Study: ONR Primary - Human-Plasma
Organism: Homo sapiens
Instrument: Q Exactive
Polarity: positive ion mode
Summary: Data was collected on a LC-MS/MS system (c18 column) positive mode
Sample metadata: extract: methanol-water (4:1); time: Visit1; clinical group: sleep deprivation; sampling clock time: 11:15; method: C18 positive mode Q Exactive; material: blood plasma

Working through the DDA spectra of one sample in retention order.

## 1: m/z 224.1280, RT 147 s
164.107 10 C10H14NO+
192.101 49 C11H14NO2+
206.117 12 C12H16NO2+
224.128 100 C12H18NO3+ (precursor)
Which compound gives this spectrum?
Composition C12H18NO3+; not identified further.

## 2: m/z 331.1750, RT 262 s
55.055 11 C4H7+
69.034 100 C4H5O+
83.049 11 C5H7O+
97.101 55 C7H13+
111.044 29 C6H7O2+
125.096 86 C8H13O+
129.054 13 C6H9O3+
135.080 13 C9H11O+
153.091 12 C9H13O2+
189.112 27 C9H17O4+
203.127 38 C10H19O4+
310.368 7
Annotation?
Likely formula C16H26O7 ([M+H]+, ion C16H27O7+).
Possible structures for C16H26O7 [M+H]+ (probability): COC(=O)CCCCCCCC(=O)OC1COC2C(O)COC12 (in silico): 19% | none of these: 81%

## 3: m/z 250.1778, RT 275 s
50.967 5
70.059 5
81.070 8 C6H9+
90.952 7
93.965 5
117.055 76
199.959 6
226.954 8
250.177 100 C13H25NNaO2+ (precursor)
Which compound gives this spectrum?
Composition C13H25NNaO2+; not identified further. Another ion of the same compound would help confirm this.

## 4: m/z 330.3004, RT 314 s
75.100 7
81.070 10 C6H9+
97.101 7 C7H13+
128.068 7
142.159 9 C9H20N+
186.149 8 C10H20NO2+
228.277 10
245.083 8
280.263 31 C18H34NO+
312.290 100 C19H38NO2+
330.301 14 C19H40NO3+ (precursor)
Best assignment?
Likely formula C19H39NO3 ([M+H]+, ion C19H40NO3+).
Possible structures for C19H39NO3 [M+H]+ (probability): CCCCCCCCC(N)C(O)CCCCCCCC(=O)OC (in silico): 6% | methyl 9-amino-10-hydroxyoctadecanoate, CCCCCCCCC(O)C(N)CCCCCCCC(=O)OC: 6% | none of these: 88%

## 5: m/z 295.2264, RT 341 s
67.055 11 C5H7+
69.070 14 C5H9+
71.049 25 C4H7O+
79.054 12 C6H7+
81.070 45 C6H9+
84.926 6
85.065 7 C5H9O+
93.070 32 C7H9+
95.085 30 C7H11+
107.085 32 C8H11+
109.101 11 C8H13+
121.101 21 C9H13+
133.100 7 C10H13+
135.117 29 C10H15+
139.112 6 C9H15O+
147.116 7 C11H15+
149.132 9 C11H17+
277.215 50 C18H29O2+
295.226 100 C18H31O3+ (precursor)
Which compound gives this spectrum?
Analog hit: FA 18:2;O | [M+H-H2O]+ | delta +15.9949 | +O. Ion formula C18H31O3+. The link is tentative.

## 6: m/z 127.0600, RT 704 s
56.050 4 C3H6N+
56.915 3
57.045 5 C2H5N2+
57.935 6
58.066 7
59.061 64 C2H7N2+
68.013 7 C3H2NO+
69.034 7
82.065 6
83.060 6
84.044 34
84.055 5 C3H6N3+
84.081 8
85.029 9
85.040 54 C3H5N2O+
85.048 9
85.076 24
86.035 25
86.060 24
87.019 6
99.092 5
110.060 9
127.061 100 C4H7N4O+ (precursor)
What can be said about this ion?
Composition C4H7N4O+; not identified further.

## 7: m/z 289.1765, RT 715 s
90.977 8
124.087 100 C6H10N3+
148.087 7 C8H10N3+
165.113 36 C8H13N4+
166.097 58 C8H12N3O+
217.901 5
220.934 5
231.123 11 C12H15N4O+
244.890 8
248.751 7
250.744 5
What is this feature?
Likely formula C14H20N6O ([M+H]+, ion C14H21N6O+).
